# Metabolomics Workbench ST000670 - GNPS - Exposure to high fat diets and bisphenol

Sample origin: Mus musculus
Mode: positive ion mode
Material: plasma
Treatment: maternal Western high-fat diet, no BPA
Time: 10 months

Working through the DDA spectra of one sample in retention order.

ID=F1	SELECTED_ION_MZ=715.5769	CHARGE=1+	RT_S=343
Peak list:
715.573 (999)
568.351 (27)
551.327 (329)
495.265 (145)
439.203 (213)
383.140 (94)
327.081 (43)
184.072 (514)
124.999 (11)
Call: [M+H]+ of SM 35:2;O2, C40H79N2O6P (rule-based lipid annotation). Only the total of carbons and double bonds is known.

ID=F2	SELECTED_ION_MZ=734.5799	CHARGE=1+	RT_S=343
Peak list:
734.574 (660) C40H80NO10+ (precursor)
715.574 (150)
616.176 (32)
572.525 (999) C34H70NO5+
554.513 (508) C34H68NO4+
536.504 (82) C34H66NO3+
300.290 (31)
282.279 (89) C18H36NO+
264.268 (29)
184.073 (100)
Call: Composition C40H80NO10+; not identified further. Class: Sphingolipids. Confidence 1.00.

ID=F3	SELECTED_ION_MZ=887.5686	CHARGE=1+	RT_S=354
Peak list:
887.562 (134) C47H84O13P+ (precursor)
852.549 (205) C47H81O11P+•
832.574 (73)
793.478 (32)
669.482 (46)
627.534 (999) C41H71O4+
341.304 (87) C21H41O3+
Call: Likely formula C47H83O13P ([M+H]+, ion C47H84O13P+). Class: Glycerophospholipids. Confidence 0.97.

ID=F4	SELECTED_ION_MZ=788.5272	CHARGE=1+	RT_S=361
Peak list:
788.525 (999) C45H75NO8P+ (precursor)
782.569 (562)
729.513 (16)
647.503 (815) C43H67O4+
603.536 (31)
599.500 (23)
520.342 (17)
502.328 (34) C26H49NO6P+
361.274 (67) C23H37O3+
184.074 (507) C5H15NO4P+
125.000 (25)
Call: Composition C45H75NO8P+; not identified further. Confidence 0.97.

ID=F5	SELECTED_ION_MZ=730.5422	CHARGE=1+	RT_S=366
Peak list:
712.585 (25)
706.540 (625)
185.076 (106)
184.074 (999) C5H15NO4P+
Call: Lipid: PC 32:2 (C40H76NO8P, [M+H]+). Sum composition; the individual chains are not resolved.

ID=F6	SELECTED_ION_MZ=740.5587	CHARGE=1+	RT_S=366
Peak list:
730.594 (999)
730.533 (57)
712.582 (20)
706.538 (87)
599.504 (921) C39H67O4+
185.076 (55)
184.073 (578) C5H15NO4P+
Call: Lipid: PC O-34:4 (C42H78NO7P, [M+H]+).

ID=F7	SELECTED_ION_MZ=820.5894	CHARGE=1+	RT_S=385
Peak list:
820.587 (999) C47H83NO8P+ (precursor)
817.961 (6)
811.594 (159)
186.078 (6)
185.077 (9)
184.073 (211) C5H15NO4P+
Call: Composition C47H83NO8P+; not identified further. Class: Glycerophospholipids. Confidence 0.97.

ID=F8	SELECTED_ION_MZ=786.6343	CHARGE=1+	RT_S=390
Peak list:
784.074 (99)
748.578 (24)
186.078 (186)
185.077 (440)
184.074 (999) C5H15NO4P+
125.000 (38)
Call: The ion is best explained as C45H89NO7P+.

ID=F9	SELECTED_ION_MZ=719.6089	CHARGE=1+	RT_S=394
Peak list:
577.512 (42)
185.076 (97)
184.073 (999) C5H15NO4P+
Call: Fragments are those of a sphingomyelin. Mass fits SM 35:0;O2, C40H83N2O6P, as [M+H]+.

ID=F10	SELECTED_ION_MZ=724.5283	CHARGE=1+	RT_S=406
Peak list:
724.527 (999) C41H75NO7P+ (precursor)
722.218 (16)
706.513 (18)
583.506 (120) C39H67O3+
484.284 (33) C25H43NO6P+
438.295 (10)
364.260 (233) C18H39NO4P+
361.273 (410) C23H37O3+
279.267 (16)
269.227 (14)
266.282 (24)
203.178 (19) C15H23+
Call: Composition C41H75NO7P+; not identified further. Confidence 1.00.

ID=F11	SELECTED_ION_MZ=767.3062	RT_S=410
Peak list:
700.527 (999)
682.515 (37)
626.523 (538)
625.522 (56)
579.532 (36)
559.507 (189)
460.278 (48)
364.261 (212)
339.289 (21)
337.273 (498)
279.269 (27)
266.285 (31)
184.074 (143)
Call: Unknown.

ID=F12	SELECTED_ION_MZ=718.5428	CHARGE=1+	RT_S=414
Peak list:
718.544 (777) C39H77NO8P+ (precursor)
577.519 (999) C37H69O4+
184.073 (100) C5H15NO4P+
Call: Composition C39H77NO8P+; not identified further. Class: Glycerophospholipids. Confidence 0.92.
